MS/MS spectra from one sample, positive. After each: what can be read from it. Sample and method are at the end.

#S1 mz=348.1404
88.0393:100[C3H6NO2+] 72.0810:77[C4H10N+] 231.0612:76[C8H11N2O6+] 185.0557:72[C7H9N2O4+] 158.0448:55[C6H8NO4+] 118.0863:42[C5H12NO2+] 203.0665:32[C7H11N2O5+] 130.0499:31[C5H8NO3+] 187.1075:22[C8H15N2O3+] 70.0290:22[C3H4NO+]
Assignment: Ion C13H22N3O8+, likely [M+H]+ of C13H21N3O8; structure open. Confidence 0.96. Observed at 5.5 min.
Chance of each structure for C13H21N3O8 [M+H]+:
  47% Asp-Asp-Val, CC(C)C(NC(=O)C(CC(=O)O)NC(=O)C(N)CC(=O)O)C(=O)O
  53% other

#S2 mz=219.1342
86.0965:100[C5H12N+] 132.1020:90[C6H14NO2+] 173.1286:51[C8H17N2O2+] 130.0499:17 219.1340:16[C9H19N2O4+ precursor] 84.0445:11 201.1233:9[C9H17N2O3+] 87.0554:7[C3H7N2O+] 88.0393:6 163.0277:6
Assignment: C9H18N2O4, [M+H]+: Serylleucine or an isomer (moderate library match). CC(C)CC(NC(=O)C(N)CO)C(=O)O. (Carboxylic acids and derivatives). Observed at 3.2 min.

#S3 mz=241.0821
84.0446:100[C4H6NO+] 130.0500:36[C5H8NO3+] 241.0822:15[C10H13N2O5+ precursor] 197.0925:5[C9H13N2O3+]
Assignment: The ion is C10H13N2O5+. Class: Carboxylic acids and derivatives. Confidence 0.99. Observed at 4.7 min.
Chance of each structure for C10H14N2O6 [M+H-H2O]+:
  21% PyroGlu-Glu, O=C(O)CCC(NC(=O)C1CCC(=O)N1)C(=O)O
  4% O=C(O)CCC1N=C(O)C(CCC(=O)O)N=C1O
  3% NC(CCC(=O)O)C(=O)N1C(=O)CCC1C(=O)O (in silico)
  72% other

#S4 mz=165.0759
85.0285:100[C4H5O2+] 147.0652:50[C6H11O4+] 83.0493:48[C5H7O+] 111.0441:27[C6H7O2+] 103.0390:25[C4H7O3+] 71.0494:18[C4H7O+] 87.0441:17[C4H7O2+] 81.0337:14[C5H5O+] 99.0440:13[C5H7O2+] 98.9842:13
Assignment: The ion is C6H13O5+. Confidence 1.00. Observed at 4.5 min.

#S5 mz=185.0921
84.0446:100[C4H6NO+] 160.0283:38 74.0603:37[C3H8NO+] 142.0177:25 83.0605:10[C4H7N2+] 101.0710:9[C4H9N2O+] 130.0499:6[C5H8NO3+] 129.0658:4[C5H9N2O2+]
Assignment: The ion is C8H13N2O3+. Class: Carboxylic acids and derivatives. May be an in-source fragment. Confidence 1.00. Observed at 3.9 min.

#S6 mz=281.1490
281.1491:100[C14H21N2O4+ precursor] 136.0757:66[C8H10NO+] 72.0810:53[C4H10N+] 235.1439:28[C13H19N2O2+] 134.0600:24[C8H8NO+] 182.0811:8[C9H12NO3+] 119.0492:8[C8H7O+] 91.0542:7[C7H7+] 176.0708:5[C10H10NO2+] 107.0491:5[C7H7O+]
Assignment: Ion C14H21N2O4+, likely [M+H]+ of C14H20N2O4; structure open. Class: Carboxylic acids and derivatives. Confidence 0.81. Observed at 4.9 min.
Chance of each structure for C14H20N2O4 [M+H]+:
  11% CCCNCC(=O)NC(Cc1ccc(O)cc1)C(=O)O
  8% CC(C)NCC(=O)NC(Cc1ccc(O)cc1)C(=O)O
  7% 2-(5-aminopentanoylamino)-3-(4-hydroxyphenyl)propanoic acid, NCCCCC(=O)NC(Cc1ccc(O)cc1)C(=O)O
  74% other

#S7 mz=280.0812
280.0812:100[C13H14NO6+ precursor] 124.0394:46[C6H6NO2+] 111.0441:17[C6H7O2+] 83.0493:11[C5H7O+] 234.0766:6[C12H12NO4+] 88.0394:5[C3H6NO2+] 83.0130:3[C4H3O2+] 172.9528:2
Assignment: Formula only (level 4): C13H13NO6, [M+H]+. Observed at 3.5 min.

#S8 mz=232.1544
85.0286:100[C4H5O2+] 232.1545:29[C11H22NO4+ precursor] 173.0811:14[C8H13O4+]
Assignment: acylcarnitine; CAR 4:0; C11H21NO4; [M+H]+. Branching and the place of the chain on the backbone are not determined. Observed at 3.4 min.

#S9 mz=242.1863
225.1601:100[C12H21N2O2+] 242.1864:64[C12H24N3O2+ precursor] 141.1023:31[C7H13N2O+] 84.0809:28[C5H10N+] 197.1650:23[C11H21N2O+] 98.9842:19 86.0966:19[C5H12N+] 113.1074:15[C6H13N2+] 85.0398:12[C3H5N2O+] 112.0757:11[C6H10NO+]
Assignment: Ion C12H24N3O2+, likely [M+H]+ of C12H23N3O2; structure open. Confidence 0.72. Observed at 4.7 min.
Chance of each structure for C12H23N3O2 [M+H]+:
  40% 3-(4-aminobutyl)-6-(2-methylpropyl)piperazine-2,5-dione, CC(C)CC1NC(=O)C(CCCCN)NC1=O
  10% 3-(4-aminobutyl)-6-[(2S)-butan-2-yl]piperazine-2,5-dione, CCC(C)C1NC(=O)C(CCCCN)NC1=O (in silico)
  50% other

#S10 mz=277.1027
130.0499:100[C5H8NO3+] 84.0445:56[C4H6NO+] 171.0765:48[C7H11N2O3+] 88.0394:40[C3H6NO2+] 148.0605:20[C5H10NO4+] 217.0821:18[C8H13N2O5+] 84.0809:16[C5H10N+] 260.1471:16 114.0550:15[C5H8NO2+] 160.0605:14[C6H10NO4+]
Assignment: Ion C10H17N2O7+, likely [M+H]+ of C10H16N2O7; structure open. Class: Carboxylic acids and derivatives. Confidence 0.99. Observed at 5.3 min.

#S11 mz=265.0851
136.0427:100[C4H10NO2S+] 84.0445:100[C4H6NO+] 119.0162:40[C4H7O2S+] 130.0499:29[C5H8NO3+] 119.0526:22 76.0218:20[C2H6NS+] 142.0322:19[C6H8NOS+] 265.0847:17[C9H17N2O5S+ precursor] 86.9900:17[C3H3OS+] 202.0532:15[C8H12NO3S+]
Assignment: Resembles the [M+H]+ spectrum of gamma-Glutamylcysteine (NC(CCC(=O)NC(CS)C(=O)O)C(=O)O, m/z 251.0696); the precursor differs by +CH2. (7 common, 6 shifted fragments) That gives C9H16N2O5S ([M+H]+). Likely change: one more CH2 (methylated form or homolog). The scaffold is a hypothesis. Observed at 3.1 min.

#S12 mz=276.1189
130.0500:100[C5H8NO3+] 171.0766:71[C7H11N2O3+] 84.0445:40[C4H6NO+] 147.0765:30[C5H11N2O3+] 217.0822:23[C8H13N2O5+] 88.0394:20[C3H6NO2+] 213.0871:19[C9H13N2O4+] 125.0710:13[C6H9N2O+] 153.0660:11[C7H9N2O2+] 200.0554:11[C8H10NO5+]
Assignment: The ion is C10H18N3O6+. Class: Carboxylic acids and derivatives. Confidence 1.00. Observed at 3.1 min.

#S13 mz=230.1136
230.1140:100[C9H16N3O4+ precursor] 70.0655:28[C4H8N+] 184.1083:18[C8H14N3O2+] 159.0766:10[C6H11N2O3+] 115.0867:8[C5H11N2O+] 90.0550:7[C3H8NO2+] 139.0865:5[C7H11N2O+] 113.0709:5[C5H9N2O+] 212.1049:4 141.0660:4[C6H9N2O2+]
Assignment: The ion is C9H16N3O4+. Class: Carboxylic acids and derivatives. Confidence 0.99. Observed at 4.3 min.

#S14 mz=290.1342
72.0811:100[C4H10N+] 118.0863:54[C5H12NO2+] 226.1190:45[C10H16N3O3+] 145.0609:34[C5H9N2O3+] 129.1023:32[C6H13N2O+] 127.0503:31[C5H7N2O2+] 173.0558:28[C6H9N2O4+] 70.0291:26[C3H4NO+] 175.1077:17[C7H15N2O3+] 74.0240:11[C2H4NO2+]
Assignment: Ion C11H20N3O6+, likely [M+H]+ of C11H19N3O6; structure open. Confidence 0.99. Observed at 3.9 min.
Chance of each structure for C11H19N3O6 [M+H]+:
  14% Asp-Gly-Val, CC(C)C(NC(=O)CNC(=O)C(N)CC(=O)O)C(=O)O
  4% CC(C)C(NC(=O)CNC(=O)CC(N)C(=O)O)C(=O)O (in silico)
  82% other

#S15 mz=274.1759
145.1337:100[C7H17N2O+] 128.1070:43[C7H14NO+] 86.0966:42[C5H12N+] 211.1442:35[C11H19N2O2+] 274.1761:29[C12H24N3O4+ precursor] 84.0809:23[C5H10N+] 257.1496:19[C12H21N2O4+] 84.0445:18[C4H6NO+] 169.1337:15[C9H17N2O+] 152.1070:15[C9H14NO+]
Assignment: Ion C12H24N3O4+, likely [M+H]+ of C12H23N3O4; structure open. Class: Carboxylic acids and derivatives. Confidence 0.99. Observed at 4.1 min.
Chance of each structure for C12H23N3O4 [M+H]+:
  17% CC(=O)NCCCCCNC(=O)CCC(N)C(=O)O (in silico)
  83% other

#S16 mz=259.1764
259.1761:100[C11H23N4O3+ precursor] 158.0925:36[C6H12N3O2+] 70.0654:22[C4H8N+] 175.1189:21[C6H15N4O2+] 200.1280:17[C10H18NO3+] 242.1501:17[C11H20N3O3+] 116.0706:13[C5H10NO2+] 115.0867:12[C5H11N2O+] 84.0445:12 112.0869:8[C5H10N3+]
Assignment: [M+H]+ of C11H22N4O3. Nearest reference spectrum Arg-C5:0, CCCCC(=O)NC(CCCNC(=N)N)C(=O)O; the fit is partial, so an isomer is as likely. Observed at 5.4 min.

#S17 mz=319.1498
84.0810:100[C5H10N+] 319.1499:58[C13H23N2O7+ precursor] 273.1444:42[C12H21N2O5+] 213.1235:33[C10H17N2O3+] 126.0914:22[C7H12NO+] 168.1021:21[C9H14NO2+] 255.1340:20[C12H19N2O4+] 167.1182:13[C9H15N2O+] 130.0863:12[C6H12NO2+] 214.1074:9[C10H16NO4+]
Assignment: Ion C13H23N2O7+, likely [M+H]+ of C13H22N2O7; structure open. Class: Carboxylic acids and derivatives. Confidence 0.97. Observed at 3.0 min.
Chance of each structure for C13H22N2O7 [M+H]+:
  20% CC(=O)NC(CCCCNC(CCC(=O)O)C(=O)O)C(=O)O (in silico)
  4% CC(=O)NCCCCC(NC(CCC(=O)O)C(=O)O)C(=O)O (in silico)
  76% other

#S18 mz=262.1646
85.0285:100[C4H5O2+] 262.1648:70[C12H24NO5+ precursor] 98.9842:31 101.0598:25[C5H9O2+] 82.0370:18 110.0318:18 203.0915:15[C9H15O5+] 119.0703:15[C5H11O3+] 81.0337:6[C5H5O+] 144.1019:5[C7H14NO2+]
Assignment: acylcarnitine; CAR 5:0;O; C12H23NO5; [M+H]+. The places of the oxygens and of any double bond are not determined. Observed at 4.0 min.

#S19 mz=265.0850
171.0765:100[C7H11N2O3+] 104.0529:97[C4H10NS+] 150.0584:95[C5H12NO2S+] 70.0291:92[C3H4NO+] 133.0318:72[C5H9O2S+] 219.0800:43[C8H15N2O3S+] 74.0239:39[C2H4NO2+] 265.0851:38[C9H17N2O5S+ precursor] 84.0446:21[C4H6NO+] 154.0499:21[C7H8NO3+]
Assignment: Ion C9H17N2O5S+, likely [M+H]+ of C9H16N2O5S; structure open. Confidence 0.97. Observed at 3.9 min.
Chance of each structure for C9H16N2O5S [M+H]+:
  44% CSCCC(NC(=O)CC(N)C(=O)O)C(=O)O
  4% Asp-Met, CSCCC(NC(=O)C(N)CC(=O)O)C(=O)O
  52% other

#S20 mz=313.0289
313.0290:100[C7H15NaO10P+ precursor] 295.0185:90[C7H13NaO9P+] 156.0769:24 277.0083:22 110.0713:22 120.9662:20 215.0529:14[C7H12NaO6+] 162.9769:13[C2H5NaO5P+] 233.0633:8[C7H14NaO7+] 258.9976:8
Assignment: Ion C7H15NaO10P+, likely [M+Na]+ of C7H15O10P; structure open. Class: Organooxygen compounds. Confidence 0.94. Observed at 4.5 min.
Chance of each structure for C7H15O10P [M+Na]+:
  35% Sedoheptulose 7-phosphate, O=C(CO)C(O)C(O)C(O)C(O)COP(=O)(O)O
  10% O=P(O)(O)OCC1OC(O)(CO)C(O)C(O)C1O
  4% O=P(O)(O)OC1C(O)OC(C(O)CO)C(O)C1O
  51% other

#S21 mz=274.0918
130.0500:100[C5H8NO3+] 97.0285:86[C5H5O2+] 238.0710:56[C11H12NO5+] 84.0445:34[C4H6NO+] 192.0656:22[C10H10NO3+] 142.0499:22[C6H8NO3+] 109.0285:19[C6H5O2+] 114.0550:19[C5H8NO2+] 256.0815:18[C11H14NO6+] 226.0712:14[C10H12NO5+]
Assignment: The ion is C11H16NO7+. Class: Carboxylic acids and derivatives. Confidence 0.99. Observed at 3.4 min.
Chance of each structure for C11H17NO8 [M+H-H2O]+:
  12% N-Fructosyl pyroglutamate, O=C(O)C1CCC(=O)N1CC1(O)OC(CO)C(O)C1O
  7% O=C(O)C1CCC(=O)N1CC1(O)OCC(O)C(O)C1O
  4% O=C(CN1C(=O)CCC1C(=O)O)C(O)C(O)C(O)CO
  77% other

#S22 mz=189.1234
86.0965:100[C5H12N+] 143.1179:40[C7H15N2O+] 132.1020:33[C6H14NO2+] 75.0555:13[C2H7N2O+]
Assignment: Ion C8H17N2O3+, likely [M+H]+ of C8H16N2O3; structure open. Class: Carboxylic acids and derivatives. Confidence 0.97. Observed at 3.1 min.
Chance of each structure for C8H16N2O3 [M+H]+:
  15% Gly-Ile, CCC(C)C(NC(=O)CN)C(=O)O
  12% Gly-Leu, CC(C)CC(NC(=O)CN)C(=O)O
  73% other

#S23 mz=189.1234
86.0966:100[C5H12N+] 132.1020:45[C6H14NO2+] 143.1180:27[C7H15N2O+]
Assignment: Ion C8H17N2O3+, likely [M+H]+ of C8H16N2O3; structure open. Class: Carboxylic acids and derivatives. Confidence 0.98. Observed at 3.7 min.
Chance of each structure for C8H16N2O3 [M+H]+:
  16% Gly-Ile, CCC(C)C(NC(=O)CN)C(=O)O
  12% Gly-Leu, CC(C)CC(NC(=O)CN)C(=O)O
  72% other

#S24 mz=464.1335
130.0500:100[C5H8NO3+] 171.0112:49[C7H7O3S+] 317.0801:27[C12H17N2O6S+] 84.0445:26[C4H6NO+] 112.0394:22[C5H6NO2+] 177.0330:16 74.0062:8[C2H4NS+] 196.0427:8[C9H10NO2S+] 143.0163:8[C6H7O2S+] 129.0659:7[C5H9N2O2+]
Assignment: Ion C17H26N3O10S+, likely [M+H]+ of C17H25N3O10S; structure open. Class: Carboxylic acids and derivatives. Confidence 0.98. Observed at 4.4 min.

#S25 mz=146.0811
86.0602:100[C4H8NO+] 86.0966:28 100.0474:26 72.0811:25[C4H10N+] 146.0812:24[C6H12NO3+ precursor] 118.9674:18 128.0707:15[C6H10NO2+] 81.0337:14[C5H5O+] 83.0493:11[C5H7O+] 87.0442:11[C4H7O2+]
Assignment: Ion C6H12NO3+, likely [M+H]+ of C6H11NO3; structure open. Confidence 0.82. Observed at 2.9 min.

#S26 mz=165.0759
85.0286:100[C4H5O2+] 83.0493:74[C5H7O+] 111.0442:52[C6H7O2+] 99.0441:45[C5H7O2+] 165.0771:45[C6H13O5+ precursor] 141.9784:42 129.0546:38[C6H9O3+] 81.0338:33[C5H5O+] 147.0446:31 147.0652:24[C6H11O4+]
Assignment: The ion is C6H13O5+. Confidence 1.00. Observed at 3.0 min.
Chance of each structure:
  10% 2-deoxyglucose, O=CCC(O)C(O)C(O)CO as [M+H]+
  10% 2-[(1R)-1,2-dihydroxyethyl]oxolane-3,4-diol, OCC(O)C1OCC(O)C1O as [M+H]+
  9% Mannitol, OCC(O)C(O)C(O)C(O)CO as [M+H-H2O]+
  8% Arabino-2-deoxyhexose, OCC1OC(O)CC(O)C1O as [M+H]+
  7% 1-[3-(hydroxymethyl)oxiran-2-yl]propane-1,2,3-triol, OCC(O)C(O)C1OC1CO as [M+H]+
  56% other

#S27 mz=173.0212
98.9842:100[H4O4P+] 114.0914:26 131.1180:10 72.0811:6
Assignment: Ion C3H10O6P+, likely [M+H]+ of C3H9O6P; structure open. Confidence 0.99. Observed at 4.8 min.
Chance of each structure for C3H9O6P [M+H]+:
  18% Glycerol 3-phosphate, O=P(O)(O)OCC(O)CO
  13% Glycerol 2-phosphate, O=P(O)(O)OC(CO)CO
  4% 1,1-dihydroxypropan-2-yl dihydrogen phosphate, CC(OP(=O)(O)O)C(O)O
  4% 1,2-dihydroxypropyl dihydrogen phosphate, CC(O)C(O)OP(=O)(O)O
  61% other

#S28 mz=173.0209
98.9842:100[H4O4P+] 114.0914:20 131.1180:8 154.9418:5 72.0811:4
Assignment: Ion C3H10O6P+, likely [M+H]+ of C3H9O6P; structure open. Confidence 0.99. Observed at 4.2 min.
Chance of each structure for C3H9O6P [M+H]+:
  13% Glycerol 3-phosphate, O=P(O)(O)OCC(O)CO
  13% Glycerol 2-phosphate, O=P(O)(O)OC(CO)CO
  4% 1,1-dihydroxypropan-2-yl dihydrogen phosphate, CC(OP(=O)(O)O)C(O)O
  4% 1,2-dihydroxypropyl dihydrogen phosphate, CC(O)C(O)OP(=O)(O)O
  66% other

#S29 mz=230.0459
166.0477:100[C6H9NNaO3+] 230.0461:64[C7H13NNaO4S+ precursor] 85.0286:20[C4H5O2+] 139.0240:15 70.0655:13[C4H8N+] 172.9525:11 113.9639:7[C3NO2S+] 86.0964:6[C5H12N+] 88.0393:6[C3H6NO2+] 116.0705:5[C5H10NO2+]
Assignment: Ion C7H13NNaO4S+, likely [M+Na]+ of C7H13NO4S; structure open. Class: Carboxylic acids and derivatives. Confidence 0.94. Observed at 3.4 min.
Chance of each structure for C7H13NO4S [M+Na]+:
  44% N-Acetylmethionine sulfoxide, CC(=O)NC(CCS(C)=O)C(=O)O
  56% other

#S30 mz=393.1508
84.0809:100[C5H10N+] 393.1507:72[C15H25N2O10+ precursor] 168.1020:32[C9H14NO2+] 347.1454:27[C14H23N2O8+] 213.1235:26[C10H17N2O3+] 214.1076:25[C10H16NO4+] 130.0863:15[C6H12NO2+] 182.0817:14[C9H12NO3+] 277.1394:12[C11H21N2O6+] 259.1292:10[C11H19N2O5+]
Assignment: Ion C15H25N2O10+, likely [M+H]+ of C15H24N2O10; structure open. Class: Carboxylic acids and derivatives. Confidence 1.00. Observed at 4.5 min.
Chance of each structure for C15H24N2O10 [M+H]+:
  9% O=C(O)CCC(NCCCCC(NC(CC(=O)O)C(=O)O)C(=O)O)C(=O)O (in silico)
  6% O=C(O)CCC(NC(CCCCNC(CC(=O)O)C(=O)O)C(=O)O)C(=O)O (in silico)
  85% other

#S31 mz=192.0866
150.0762:100[C5H12NO4+] 71.0495:57[C4H7O+] 104.0707:49[C4H10NO2+] 86.0602:36[C4H8NO+] 146.0271:20 132.0656:14[C5H10NO3+] 94.0369:11 100.0215:11 87.0442:9[C4H7O2+] 117.0546:8[C5H9O3+]
Assignment: Ion C7H14NO5+, likely [M+H]+ of C7H13NO5; structure open. Confidence 0.99. Observed at 4.6 min.
Chance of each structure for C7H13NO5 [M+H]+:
  12% CC(=O)N(O)CCCC(O)C(=O)O (in silico)
  88% other

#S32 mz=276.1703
259.1438:100[C15H19N2O2+] 276.1702:67[C15H22N3O2+ precursor] 91.0542:40[C7H7+] 120.0807:38[C8H10N+] 84.0809:33[C5H10N+] 175.0866:29[C10H11N2O+] 231.1492:20[C14H19N2O+] 186.1277:11[C13H16N+] 112.0757:11[C6H10NO+] 130.0651:10[C9H8N+]
Assignment: Ion C15H22N3O2+, likely [M+H]+ of C15H21N3O2; structure open. Class: Carboxylic acids and derivatives. Confidence 0.97. Observed at 5.5 min.
Chance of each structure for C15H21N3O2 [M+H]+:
  17% 3-(4-aminobutyl)-6-benzylpiperazine-2,5-dione, NCCCCC1NC(=O)C(Cc2ccccc2)NC1=O
  5% CC(C)(N)CC1NC(=O)C(Cc2ccccc2)NC1=O (in silico)
  78% other

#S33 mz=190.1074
102.0551:100[C4H8NO2+] 120.0656:89[C4H10NO3+] 74.0603:75[C3H8NO+] 130.0500:59[C5H8NO3+] 184.9565:51 84.0445:48[C4H6NO+] 190.1077:28[C8H16NO4+ precursor] 112.0758:25 166.9459:21 172.0972:19[C8H14NO3+]
Assignment: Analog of 3-hydroxybutyroyl homoserine (CC(O)CC(=O)NC(CCO)C(=O)O); mass difference -15.9949, -O. 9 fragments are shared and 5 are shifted. So [M+H]+ of C8H15NO4. The formula is firmer than the structure. Observed at 3.9 min.

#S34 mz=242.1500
83.0605:100[C4H7N2+] 242.1502:63[C11H20N3O3+ precursor] 88.0394:56[C3H6NO2+] 196.1446:19[C10H18N3O+]
Assignment: The ion is C11H20N3O3+. Class: Carboxylic acids and derivatives. Confidence 0.99. Observed at 3.6 min.

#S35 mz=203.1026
130.0500:100[C5H8NO3+] 84.0445:43[C4H6NO+] 147.0764:10[C5H11N2O3+] 129.0659:10[C5H9N2O2+] 83.0605:7[C4H7N2+] 86.0602:6[C4H8NO+] 74.0603:6[C3H8NO+]
Assignment: The ion is C8H15N2O4+. Class: Carboxylic acids and derivatives. Confidence 1.00. Observed at 4.0 min.

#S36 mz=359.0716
359.0718:100[C9H21NaO11P+ precursor] 195.0030:52[C3H9NaO6P+] 205.0685:33[C6H14NaO6+] 267.0239:22[C6H13NaO8P+] 176.9924:19[C3H7NaO5P+] 187.0578:15[C6H12NaO5+] 285.0346:5[C6H15NaO9P+] 115.0365:3[C3H8NaO3+] 341.0614:3[C9H19NaO10P+] 116.0706:3
Assignment: Ion C9H21NaO11P+, likely [M+Na]+ of C9H21O11P; structure open. Confidence 0.95. Observed at 4.6 min.
Chance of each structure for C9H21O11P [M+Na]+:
  19% O=P(O)(OCC(O)CO)OCC(O)C(O)C(O)C(O)CO (in silico)
  81% other

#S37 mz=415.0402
98.9842:100[H4O4P+] 173.0210:38[C3H10O6P+] 145.0496:14[C6H9O4+] 99.0441:13[C5H7O2+] 97.0285:9[C5H5O2+] 127.0389:8[C6H7O3+] 243.0264:4[C6H12O8P+]
Assignment: Ion C9H21O14P2+, likely [M+H]+ of C9H20O14P2; structure open. Confidence 0.98. Observed at 4.9 min.
Chance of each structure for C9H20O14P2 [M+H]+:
  18% O=P(O)(O)OC1C(O)C(O)C(OP(=O)(O)OCC(O)CO)C(O)C1O
  3% O=P(O)(O)OCC(O)COC1OC(COP(=O)(O)O)C(O)C(O)C1O (in silico)
  79% other

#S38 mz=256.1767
256.1768:100[C11H22N5O2+ precursor] 197.1286:96[C10H17N2O2+] 169.1336:44[C9H17N2O+] 97.0285:20[C5H5O2+] 98.0601:17[C5H8NO+] 239.1504:13[C11H19N4O2+] 152.1071:9[C9H14NO+] 127.0866:5[C6H11N2O+] 124.1121:5[C8H14N+] 72.0810:5[C4H10N+]
Assignment: Ion C11H22N5O2+, likely [M+H]+ of C11H21N5O2; structure open. Confidence 0.99. Observed at 3.3 min.
Chance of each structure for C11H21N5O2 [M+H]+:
  15% CC(C)C1NC(=O)C(CCCNC(=N)N)NC1=O (in silico)
  85% other

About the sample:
Organism: Ampelomyces
Mass spectrometer: Q Exactive
Study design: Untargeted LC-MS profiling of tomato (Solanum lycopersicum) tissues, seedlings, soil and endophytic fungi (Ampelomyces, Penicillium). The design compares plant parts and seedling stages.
Extract: methanol-water (1:1)
Method: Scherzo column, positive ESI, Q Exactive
Material: fungal Mycelia
Time: 1 month
Study: Tomato Endophyte Positive Mode
